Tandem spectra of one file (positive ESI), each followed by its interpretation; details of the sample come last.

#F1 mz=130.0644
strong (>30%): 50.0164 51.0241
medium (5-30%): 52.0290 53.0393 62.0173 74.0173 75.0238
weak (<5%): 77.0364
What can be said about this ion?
C9H7N, seen as [M+H]+. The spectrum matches Quinoline, c1ccc2ncccc2c1 (MSI level 2). (Organoheterocyclic compounds > Quinolines and derivatives). Elutes at 82 s.
Peak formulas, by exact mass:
51.0241 C4H3+ (loss of C5H5N)

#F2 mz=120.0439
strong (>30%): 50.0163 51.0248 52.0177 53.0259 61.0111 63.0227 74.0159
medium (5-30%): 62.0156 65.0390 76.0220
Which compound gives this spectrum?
Composition C7H6NO+; not identified further. Estimated probability 0.99. Elutes at 95 s.
Peak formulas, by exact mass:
52.0177 C3H2N+ (loss of C4H4O)
63.0227 C5H3+ (loss of C2H3NO)
65.0390 C5H5+ (loss of C2HNO)

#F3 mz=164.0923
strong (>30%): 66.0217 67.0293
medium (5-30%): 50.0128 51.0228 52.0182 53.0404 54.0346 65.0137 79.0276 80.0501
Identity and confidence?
Likely formula C7H9N5 ([M+H]+, ion C7H10N5+). Estimated probability 0.94. Elutes at 49 s.
Chance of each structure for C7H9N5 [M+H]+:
6-dimethylaminopurine, CN(C)c1ncnc2nc[nH]c12, p=43%
N,N-dimethylpurin-4-amine, CN(C)C12N=CN=CC1=NC=N2, p=5%
other, p=52%
Peak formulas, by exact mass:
51.0228 C4H3+ (loss of C3H7N5)
52.0182 C3H2N+ (loss of C4H8N4)
54.0346 C3H4N+ (loss of C4H6N4)
65.0137 C3HN2+ (loss of C4H9N3)
67.0293 C3H3N2+ (loss of C4H7N3)
79.0276 C4H3N2+ (loss of C3H7N3)
80.0501 C5H6N+ (loss of C2H4N4)

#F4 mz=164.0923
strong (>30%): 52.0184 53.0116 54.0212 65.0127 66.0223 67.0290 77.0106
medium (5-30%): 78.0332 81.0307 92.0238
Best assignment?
Composition C7H10N5+; not identified further. Estimated probability 1.00. Elutes at 46 s.
Peak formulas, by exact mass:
52.0184 C3H2N+ (loss of C4H8N4)
53.0116 C2HN2+ (loss of C5H9N3)
65.0127 C3HN2+ (loss of C4H9N3)
67.0290 C3H3N2+ (loss of C4H7N3)
78.0332 C5H4N+ (loss of C2H6N4)
92.0238 C4H2N3+ (loss of C3H8N2)

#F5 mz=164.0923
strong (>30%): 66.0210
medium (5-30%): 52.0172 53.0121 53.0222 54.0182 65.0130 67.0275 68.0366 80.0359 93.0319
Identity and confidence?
Composition C7H10N5+; not identified further. Estimated probability 1.00. Elutes at 44 s.
Peak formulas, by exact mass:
52.0172 C3H2N+ (loss of C4H8N4)
53.0121 C2HN2+ (loss of C5H9N3)
65.0130 C3HN2+ (loss of C4H9N3)
67.0275 C3H3N2+ (loss of C4H7N3)

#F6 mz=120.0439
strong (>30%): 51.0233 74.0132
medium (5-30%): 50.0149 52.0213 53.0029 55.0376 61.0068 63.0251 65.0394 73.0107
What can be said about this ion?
Composition C7H6NO+; not identified further. Estimated probability 0.98. Elutes at 109 s.
Peak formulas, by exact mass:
51.0233 C4H3+ (loss of C3H3NO)
53.0029 C3HO+ (loss of C4H5N)
65.0394 C5H5+ (loss of C2HNO)

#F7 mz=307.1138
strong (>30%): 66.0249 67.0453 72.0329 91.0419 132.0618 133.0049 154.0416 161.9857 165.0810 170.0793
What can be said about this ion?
Unassigned. Elutes at 70 s.

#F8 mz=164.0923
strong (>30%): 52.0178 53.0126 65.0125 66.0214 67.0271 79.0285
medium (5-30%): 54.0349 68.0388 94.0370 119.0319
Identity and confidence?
Likely formula C7H9N5 ([M+H]+, ion C7H10N5+). Estimated probability 0.95. Elutes at 43 s.
Chance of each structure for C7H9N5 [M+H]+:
6-dimethylaminopurine, CN(C)c1ncnc2nc[nH]c12, p=26%
N,N-dimethylpurin-4-amine, CN(C)C12N=CN=CC1=NC=N2, p=6%
other, p=68%
Peak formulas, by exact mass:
52.0178 C3H2N+ (loss of C4H8N4)
53.0126 C2HN2+ (loss of C5H9N3)
54.0349 C3H4N+ (loss of C4H6N4)
65.0125 C3HN2+ (loss of C4H9N3)
79.0285 C4H3N2+ (loss of C3H7N3)

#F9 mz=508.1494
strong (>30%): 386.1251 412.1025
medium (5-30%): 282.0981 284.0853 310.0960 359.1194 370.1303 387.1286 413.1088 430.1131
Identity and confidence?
Unassigned. Elutes at 97 s.

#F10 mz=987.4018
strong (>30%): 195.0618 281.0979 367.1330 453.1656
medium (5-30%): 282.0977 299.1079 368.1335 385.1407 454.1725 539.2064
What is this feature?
Likely formula C44H68O23 ([M+Na]+, ion C44H68NaO23+). Class: Carboxylic acids and derivatives. Estimated probability 0.93. Elutes at 138 s.
Chance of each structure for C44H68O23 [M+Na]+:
CC(O)CC(=O)OC(C)CC(=O)OC(C)CC(=O)OC(C)CC(=O)OC(C)CC(=O)OC(C)CC(=O)OC(C)CC(=O)OC(C)CC(=O)OC(C)CC(=O)OC(C)CC(=O)OC(C)CC(=O)O (in silico), p=22%
other, p=78%
Peak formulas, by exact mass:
195.0618 C8H12NaO4+

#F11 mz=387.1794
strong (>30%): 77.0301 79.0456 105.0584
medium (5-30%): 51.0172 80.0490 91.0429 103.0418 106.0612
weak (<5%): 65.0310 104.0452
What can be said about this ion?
Unassigned. Elutes at 121 s.

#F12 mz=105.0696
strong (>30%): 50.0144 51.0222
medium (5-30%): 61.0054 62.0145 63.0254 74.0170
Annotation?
Composition C8H9+; not identified further. Estimated probability 1.00. Elutes at 116 s.
Peak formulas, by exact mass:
51.0222 C4H3+ (loss of C4H6)

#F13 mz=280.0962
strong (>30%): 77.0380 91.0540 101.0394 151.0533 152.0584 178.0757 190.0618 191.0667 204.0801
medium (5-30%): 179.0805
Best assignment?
Likely formula C17H13NO3 ([M+H]+, ion C17H14NO3+). Estimated probability 0.96. Elutes at 114 s.
Peak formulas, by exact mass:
77.0380 C6H5+
91.0540 C7H7+ (loss of C10H7NO3)
101.0394 C8H5+ (loss of C9H9NO3)
151.0533 C12H7+ (loss of C5H7NO3)
204.0801 C15H10N+ (loss of C2H4O3)

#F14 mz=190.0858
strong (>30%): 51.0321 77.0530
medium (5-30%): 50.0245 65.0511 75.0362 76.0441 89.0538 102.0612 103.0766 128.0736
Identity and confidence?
Unknown. Elutes at 103 s.

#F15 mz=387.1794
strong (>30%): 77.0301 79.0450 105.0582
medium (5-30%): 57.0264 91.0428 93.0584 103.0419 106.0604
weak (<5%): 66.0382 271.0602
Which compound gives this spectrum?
No confident match or formula. Elutes at 120 s.

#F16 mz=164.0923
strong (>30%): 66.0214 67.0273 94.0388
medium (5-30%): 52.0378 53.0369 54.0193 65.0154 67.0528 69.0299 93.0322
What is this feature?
Likely formula C7H9N5 ([M+H]+, ion C7H10N5+). Estimated probability 0.94. Elutes at 42 s.
Chance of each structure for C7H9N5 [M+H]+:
6-dimethylaminopurine, CN(C)c1ncnc2nc[nH]c12, p=43%
N,N-dimethylpurin-4-amine, CN(C)C12N=CN=CC1=NC=N2, p=5%
other, p=52%
Peak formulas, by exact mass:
53.0369 C4H5+ (loss of C3H5N5)
94.0388 C4H4N3+ (loss of C3H6N2)

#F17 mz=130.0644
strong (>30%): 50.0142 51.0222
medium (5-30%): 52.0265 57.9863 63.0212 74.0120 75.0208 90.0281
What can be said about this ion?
Level 3: C9H7N | [M+H]+ | Quinoline or isomer | c12ccccc1nccc2. Elutes at 81 s.
Peak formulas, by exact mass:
51.0222 C4H3+ (loss of C5H5N)
63.0212 C5H3+ (loss of C4H5N)

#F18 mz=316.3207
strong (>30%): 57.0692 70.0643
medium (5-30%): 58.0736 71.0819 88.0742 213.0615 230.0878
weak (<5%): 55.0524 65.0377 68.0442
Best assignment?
Composition C19H42NO2+; not identified further. Class: Fatty Acyls. Estimated probability 1.00. Elutes at 138 s.
Peak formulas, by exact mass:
57.0692 C4H9+

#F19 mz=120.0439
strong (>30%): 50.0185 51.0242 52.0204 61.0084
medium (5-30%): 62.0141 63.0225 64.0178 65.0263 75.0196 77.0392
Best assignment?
Likely formula C7H5NO ([M+H]+, ion C7H6NO+). Estimated probability 0.94. Elutes at 94 s.
Chance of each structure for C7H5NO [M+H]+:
Anthranil, c1ccc2nocc2c1, p=24%
Phenyl isocyanate, O=C=Nc1ccccc1, p=12%
Benzisoxazole, c1ccc2oncc2c1, p=8%
7-azabicyclo[4.2.0]octa-1,3,5-trien-8-one, O=C1Nc2ccccc21, p=3%
other, p=53%
Peak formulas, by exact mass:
51.0242 C4H3+ (loss of C3H3NO)
63.0225 C5H3+ (loss of C2H3NO)
64.0178 C4H2N+ (loss of C3H4O)
77.0392 C6H5+ (loss of HNCO)

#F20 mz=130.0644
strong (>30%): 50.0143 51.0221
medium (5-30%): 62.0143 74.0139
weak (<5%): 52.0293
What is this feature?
Neutral formula C9H7N ([M+H]+); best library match Quinoline, SMILES c1ccnc2ccccc12. Elutes at 87 s.
Peak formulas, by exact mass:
51.0221 C4H3+ (loss of C5H5N)

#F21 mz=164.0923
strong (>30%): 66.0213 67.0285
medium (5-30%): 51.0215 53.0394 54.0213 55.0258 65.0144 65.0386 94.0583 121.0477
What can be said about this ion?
Likely formula C7H9N5 ([M+H]+, ion C7H10N5+). Estimated probability 0.93. Elutes at 49 s.
Chance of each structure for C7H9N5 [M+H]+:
6-dimethylaminopurine, CN(C)c1ncnc2nc[nH]c12, p=43%
N,N-dimethylpurin-4-amine, CN(C)C12N=CN=CC1=NC=N2, p=5%
other, p=52%
Peak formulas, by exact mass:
51.0215 C4H3+ (loss of C3H7N5)
53.0394 C4H5+ (loss of C3H5N5)
65.0144 C3HN2+ (loss of C4H9N3)
67.0285 C3H3N2+ (loss of C4H7N3)

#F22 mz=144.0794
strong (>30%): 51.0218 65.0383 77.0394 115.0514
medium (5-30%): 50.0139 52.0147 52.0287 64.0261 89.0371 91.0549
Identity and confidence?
Composition C10H10N+; not identified further. Estimated probability 1.00. Elutes at 55 s.
Peak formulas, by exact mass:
51.0218 C4H3+ (loss of C6H7N)
65.0383 C5H5+ (loss of C5H5N)
77.0394 C6H5+ (loss of C4H5N)
89.0371 C7H5+ (loss of C3H5N)
91.0549 C7H7+ (loss of C3H3N)

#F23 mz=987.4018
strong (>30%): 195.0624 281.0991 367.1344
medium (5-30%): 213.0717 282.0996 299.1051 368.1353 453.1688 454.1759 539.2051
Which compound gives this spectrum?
Likely formula C44H68O23 ([M+Na]+, ion C44H68NaO23+). Class: Carboxylic acids and derivatives. Estimated probability 0.94. Elutes at 137 s.
Chance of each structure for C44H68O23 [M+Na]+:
CC(O)CC(=O)OC(C)CC(=O)OC(C)CC(=O)OC(C)CC(=O)OC(C)CC(=O)OC(C)CC(=O)OC(C)CC(=O)OC(C)CC(=O)OC(C)CC(=O)OC(C)CC(=O)OC(C)CC(=O)O (in silico), p=22%
other, p=78%
Peak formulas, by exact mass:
195.0624 C8H12NaO4+
213.0717 C8H14NaO5+

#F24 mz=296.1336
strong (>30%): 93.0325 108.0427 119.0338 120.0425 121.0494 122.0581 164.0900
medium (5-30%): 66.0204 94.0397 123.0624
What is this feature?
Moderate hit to N6,N6-Dimethyladenosine, CN(C)c1ncnc2c1ncn2C1OC(CO)C(O)C1O; C12H17N5O4 as [M+H]+. The formula is firmer than the structure. Compound class: Nucleosides, nucleotides, and analogues / Purine nucleosides. Elutes at 46 s.
Peak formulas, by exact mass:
93.0325 C6H5O+
94.0397 C4H4N3+

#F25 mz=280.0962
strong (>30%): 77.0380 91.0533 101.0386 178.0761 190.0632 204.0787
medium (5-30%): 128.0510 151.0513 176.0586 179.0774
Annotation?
Likely formula C17H13NO3 ([M+H]+, ion C17H14NO3+). Estimated probability 0.96. Elutes at 114 s.
Peak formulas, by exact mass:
77.0380 C6H5+
91.0533 C7H7+ (loss of C10H7NO3)
101.0386 C8H5+ (loss of C9H9NO3)
190.0632 C14H8N+ (loss of C3H6O3)
204.0787 C15H10N+ (loss of C2H4O3)

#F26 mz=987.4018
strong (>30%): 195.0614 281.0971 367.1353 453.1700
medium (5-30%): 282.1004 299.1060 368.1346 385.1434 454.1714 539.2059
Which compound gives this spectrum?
Likely formula C44H68O23 ([M+Na]+, ion C44H68NaO23+). Class: Carboxylic acids and derivatives. Estimated probability 0.95. Elutes at 136 s.
Chance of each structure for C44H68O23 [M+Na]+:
CC(O)CC(=O)OC(C)CC(=O)OC(C)CC(=O)OC(C)CC(=O)OC(C)CC(=O)OC(C)CC(=O)OC(C)CC(=O)OC(C)CC(=O)OC(C)CC(=O)OC(C)CC(=O)OC(C)CC(=O)O (in silico), p=22%
other, p=78%
Peak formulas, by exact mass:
195.0614 C8H12NaO4+

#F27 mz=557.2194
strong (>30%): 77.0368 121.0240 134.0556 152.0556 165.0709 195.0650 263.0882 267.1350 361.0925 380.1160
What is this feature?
No annotation. Elutes at 110 s.

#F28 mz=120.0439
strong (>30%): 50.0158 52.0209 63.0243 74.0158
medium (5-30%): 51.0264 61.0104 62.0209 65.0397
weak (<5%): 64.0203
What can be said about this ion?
Composition C7H6NO+; not identified further. Estimated probability 0.99. Elutes at 78 s.
Peak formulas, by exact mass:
63.0243 C5H3+ (loss of C2H3NO)
65.0397 C5H5+ (loss of C2HNO)

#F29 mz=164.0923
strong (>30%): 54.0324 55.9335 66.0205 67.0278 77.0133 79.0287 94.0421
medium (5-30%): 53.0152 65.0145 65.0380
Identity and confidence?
Likely formula C7H9N5 ([M+H]+, ion C7H10N5+). Estimated probability 0.98. Elutes at 42 s.
Chance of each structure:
6-dimethylaminopurine, CN(C)c1ncnc2nc[nH]c12 as [M+H]+, p=34%
3,9-dimethyladenine, Cn1cnc2c(N)nc[n+](C)c21 as [M]+, p=10%
CNc1ncc2c(ncn2C)n1 as [M+H]+ (in silico), p=7%
other, p=49%
Peak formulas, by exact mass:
54.0324 C3H4N+ (loss of C4H6N4)
65.0145 C3HN2+ (loss of C4H9N3)
67.0278 C3H3N2+ (loss of C4H7N3)
77.0133 C4HN2+ (loss of C3H9N3)
79.0287 C4H3N2+ (loss of C3H7N3)

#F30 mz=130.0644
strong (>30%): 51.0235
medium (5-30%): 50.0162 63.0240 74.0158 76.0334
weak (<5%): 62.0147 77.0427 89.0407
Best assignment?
Neutral formula C9H7N ([M+H]+); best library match Quinoline, SMILES c1ccc2ncccc2c1. Elutes at 81 s.
Peak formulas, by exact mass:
51.0235 C4H3+ (loss of C5H5N)
63.0240 C5H3+ (loss of C4H5N)

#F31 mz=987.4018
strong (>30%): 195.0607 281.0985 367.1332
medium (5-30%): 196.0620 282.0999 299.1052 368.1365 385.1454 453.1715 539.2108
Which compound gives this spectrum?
Likely formula C44H68O23 ([M+Na]+, ion C44H68NaO23+). Class: Carboxylic acids and derivatives. Estimated probability 0.93. Elutes at 138 s.
Chance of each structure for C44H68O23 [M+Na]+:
CC(O)CC(=O)OC(C)CC(=O)OC(C)CC(=O)OC(C)CC(=O)OC(C)CC(=O)OC(C)CC(=O)OC(C)CC(=O)OC(C)CC(=O)OC(C)CC(=O)OC(C)CC(=O)OC(C)CC(=O)O (in silico), p=22%
other, p=78%
Peak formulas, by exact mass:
195.0607 C8H12NaO4+

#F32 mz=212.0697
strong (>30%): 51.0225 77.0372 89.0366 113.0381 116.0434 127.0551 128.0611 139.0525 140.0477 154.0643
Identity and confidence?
Likely formula C13H9NO2 ([M+H]+, ion C13H10NO2+). Estimated probability 0.84. Elutes at 106 s.
Peak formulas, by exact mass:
51.0225 C4H3+ (loss of C9H7NO2)
77.0372 C6H5+ (loss of C7H5NO2)
89.0366 C7H5+ (loss of C6H5NO2)
113.0381 C9H5+ (loss of C4H5NO2)
127.0551 C10H7+ (loss of C3H3NO2)
139.0525 C11H7+ (loss of C2H3NO2)
140.0477 C10H6N+ (loss of C3H4O2)
154.0643 C11H8N+ (loss of C2H2O2)

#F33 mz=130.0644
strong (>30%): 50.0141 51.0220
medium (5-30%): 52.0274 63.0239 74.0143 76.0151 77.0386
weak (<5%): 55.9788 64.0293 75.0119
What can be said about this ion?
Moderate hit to Quinoline, c1ccnc2ccccc12; C9H7N as [M+H]+. The formula is firmer than the structure. Belongs to Organoheterocyclic compounds / Quinolines and derivatives. Elutes at 82 s.
Peak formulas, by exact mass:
51.0220 C4H3+ (loss of C5H5N)
63.0239 C5H3+ (loss of C4H5N)
77.0386 C6H5+ (loss of C3H3N)

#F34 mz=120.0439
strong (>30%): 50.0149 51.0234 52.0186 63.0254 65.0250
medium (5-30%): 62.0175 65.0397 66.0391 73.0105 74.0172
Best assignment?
Likely formula C7H5NO ([M+H]+, ion C7H6NO+). Estimated probability 0.92. Elutes at 78 s.
Chance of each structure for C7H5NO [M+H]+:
Anthranil, c1ccc2nocc2c1, p=19%
Phenyl isocyanate, O=C=Nc1ccccc1, p=15%
Benzisoxazole, c1ccc2oncc2c1, p=6%
other, p=60%
Peak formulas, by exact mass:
51.0234 C4H3+ (loss of C3H3NO)
52.0186 C3H2N+ (loss of C4H4O)
65.0397 C5H5+ (loss of C2HNO)

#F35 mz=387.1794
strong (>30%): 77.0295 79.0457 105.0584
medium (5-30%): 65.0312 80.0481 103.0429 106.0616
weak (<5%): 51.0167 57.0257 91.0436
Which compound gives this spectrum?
Unassigned. Elutes at 116 s.

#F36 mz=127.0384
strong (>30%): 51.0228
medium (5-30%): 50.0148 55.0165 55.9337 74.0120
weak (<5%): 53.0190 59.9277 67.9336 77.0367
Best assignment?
Composition C6H7O3+; not identified further. Estimated probability 1.00. Elutes at 60 s.
Peak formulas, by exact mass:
51.0228 C4H3+ (loss of C2H4O3)
55.0165 C3H3O+ (loss of C3H4O2)

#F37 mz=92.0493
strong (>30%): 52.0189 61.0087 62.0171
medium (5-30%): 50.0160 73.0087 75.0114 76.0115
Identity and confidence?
Likely formula C6H5N ([M+H]+, ion C6H6N+). Estimated probability 0.92. Elutes at 75 s.
Peak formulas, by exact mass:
52.0189 C3H2N+ (loss of C3H4)

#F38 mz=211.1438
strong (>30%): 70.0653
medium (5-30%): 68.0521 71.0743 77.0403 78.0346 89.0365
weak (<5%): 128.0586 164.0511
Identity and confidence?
Likely formula C11H18N2O2 ([M+H]+, ion C11H19N2O2+). Class: Carboxylic acids and derivatives. Estimated probability 0.95. Elutes at 78 s.
Chance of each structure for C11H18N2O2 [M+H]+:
Cyclo(proline-leucine), CC(C)CC1NC(=O)C2CCCN2C1=O, p=49%
other, p=51%
Peak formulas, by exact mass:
70.0653 C4H8N+ (loss of C7H11NO2)
78.0346 C5H4N+ (loss of C6H15NO2)

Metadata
Organism: Antarctic bacteria
MS platform: Agilent QTOF
Medium: M2
Study: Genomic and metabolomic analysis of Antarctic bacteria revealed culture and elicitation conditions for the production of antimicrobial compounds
